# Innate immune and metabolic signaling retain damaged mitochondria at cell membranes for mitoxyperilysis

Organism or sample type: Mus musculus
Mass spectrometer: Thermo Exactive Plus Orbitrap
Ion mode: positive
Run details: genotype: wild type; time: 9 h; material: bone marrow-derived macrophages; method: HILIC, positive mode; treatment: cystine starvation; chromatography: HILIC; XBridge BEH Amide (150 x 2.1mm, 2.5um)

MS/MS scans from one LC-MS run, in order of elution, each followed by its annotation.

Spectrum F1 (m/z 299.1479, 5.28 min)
55.0181:3 55.0545:6[C4H7+] 57.0338:10[C3H5O+] 61.0286:8[C2H5O2+] 69.0335:100[C4H5O+] 71.0492:8[C4H7O+] 81.0335:4 83.0491:34[C5H7O+] 85.0284:31[C4H5O2+] 87.0440:9[C4H7O2+] 99.0440:8[C5H7O2+] 103.0389:15[C4H7O3+] 107.0855:63[C8H11+] 111.0440:30[C6H7O2+] 119.0855:5[C9H11+] 129.0546:28[C6H9O3+] 135.0804:100[C9H11O+] 147.0652:7[C6H11O4+]
-> C15H23O6+; most likely C15H22O6 as [M+H]+. No structure assigned. Confidence 0.98.
Ranked candidates for C15H22O6 [M+H]+: Cc1ccc(C2OCC(O)C(C(O)C(O)CO)O2)cc1C 0.14 | Cc1ccc(C2OC(CO)C(O)C(C(O)CO)O2)cc1C 0.11 | Cc1ccc(C2OCC(O)C(C(O)C(O)CO)O2)c(C)c1 0.05 | not listed 0.70

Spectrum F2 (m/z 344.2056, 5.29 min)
69.0336:16[C4H5O+] 71.0492:2 83.0491:5[C5H7O+] 85.0284:4 87.0441:4 89.0597:100[C4H9O2+] 99.0441:1 103.0388:2 107.0855:7[C8H11+] 111.0440:7[C6H7O2+] 119.0856:3 129.0546:13[C6H9O3+] 133.0859:40[C6H13O3+] 135.0804:37[C9H11O+] 147.0652:5[C6H11O4+] 165.0759:4[C6H13O5+] 177.1121:4 240.2684:2
-> Ion formula probably C17H30NO6+. Confidence 0.78.

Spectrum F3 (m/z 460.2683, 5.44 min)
61.0286:1 69.0336:6[C4H5O+] 81.0335:2 83.0491:2 85.0284:2 87.0441:1 91.0390:1 107.0855:6[C8H11+] 111.0440:3 119.0855:100[C9H11+] 123.1169:1 129.0546:4[C6H9O3+] 133.0648:3 135.0804:32[C9H11O+] 147.0652:2 202.1069:1
-> Level 4: C26H38NO6+.

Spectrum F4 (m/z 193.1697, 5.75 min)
69.9924:2 70.0651:1 72.0808:2 108.0807:5[C7H10N+ (C5H11N lost)] 109.1011:1 110.0964:1 122.0963:5[C8H12N+ (C4H9N lost)] 123.1041:1 124.1120:2 148.1120:3 150.1277:89[C10H16N+ (C2H5N lost)] 152.1433:100[C10H18N+ (C2H3N lost)] 193.1698:16[C12H21N2+ precursor]
-> Ion formula probably C12H21N2+. Confidence 0.86.

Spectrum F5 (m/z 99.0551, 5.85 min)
55.0374:3 55.0545:2 56.0498:6[C3H6N+ (HNCO lost)] 57.0450:20[C2H5N2+ (C2H2O lost)] 57.0530:3 57.0575:5 58.0290:32[C2H4NO+ (C2H3N lost)] 58.0528:7 58.0654:4 70.0651:3 71.0491:2 71.0604:7[C3H7N2+ (CO lost)] 71.0685:5 72.0444:28[C3H6NO+ (HCN lost)] 81.0699:5 82.0480:12 82.0651:5 99.0552:100[C4H7N2O+ precursor]
-> The ion is C4H7N2O+. Confidence 1.00.

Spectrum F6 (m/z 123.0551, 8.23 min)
78.0338:1[C5H4N+ (CH3NO lost)] 80.0494:9[C5H6N+ (HNCO lost)] 82.0525:3 96.0443:2[C5H6NO+ (HCN lost)] 106.0286:1[C6H4NO+ (NH3 lost)] 123.0552:100[C6H7N2O+ precursor]
-> The ion is C6H7N2O+. Confidence 1.00.

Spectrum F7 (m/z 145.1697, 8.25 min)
57.0701:4[C4H9+ (C4H12N2 lost)] 58.0654:56[C3H8N+ (C5H13N lost)] 60.0558:2 62.9292:11 72.0808:7[C4H10N+ (C4H11N lost)] 73.0841:1 80.9395:1 86.0600:16 89.0596:5 100.1120:100[C6H14N+ (C2H7N lost)] 101.1154:2 103.9554:3 121.9661:76 128.0818:4 128.1433:3 145.1698:17[C8H21N2+ precursor]
-> C8H21N2+; most likely C8H20N2 as [M+H]+. No structure assigned. Class: Organonitrogen compounds. Confidence 0.98.
Ranked candidates for C8H20N2 [M+H]+: 1-N,1-N,3-N,3-N-tetramethylbutane-1,3-diamine, CC(CCN(C)C)N(C)C 0.08 | 1-N,3-N-diethylbutane-1,3-diamine, CCNCCC(C)NCC 0.03 | not listed 0.89

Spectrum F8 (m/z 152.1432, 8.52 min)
58.0653:2[C3H8N+ (C7H10 lost)] 67.0543:1[C5H7+ (C5H11N lost)] 70.0651:2[C4H8N+ (C6H10 lost)] 82.0651:1[C5H8N+ (C5H10 lost)] 84.0807:2[C5H10N+ (C5H8 lost)] 94.0650:1[C6H8N+ (C4H10 lost)] 96.0807:2[C6H10N+ (C4H8 lost)] 107.0854:1[C8H11+ (C2H7N lost)] 108.0806:1[C7H10N+ (C3H8 lost)] 109.1011:3[C8H13+ (C2H5N lost)] 110.0348:1 110.0964:2[C7H12N+ (C3H6 lost)] 122.0963:2[C8H12N+ (C2H6 lost)] 123.1041:3 124.1121:2[C8H14N+ (C2H4 lost)] 135.0300:1 150.1276:2 152.1433:100[C10H18N+ precursor]
-> The ion is C10H18N+. Confidence 0.93.
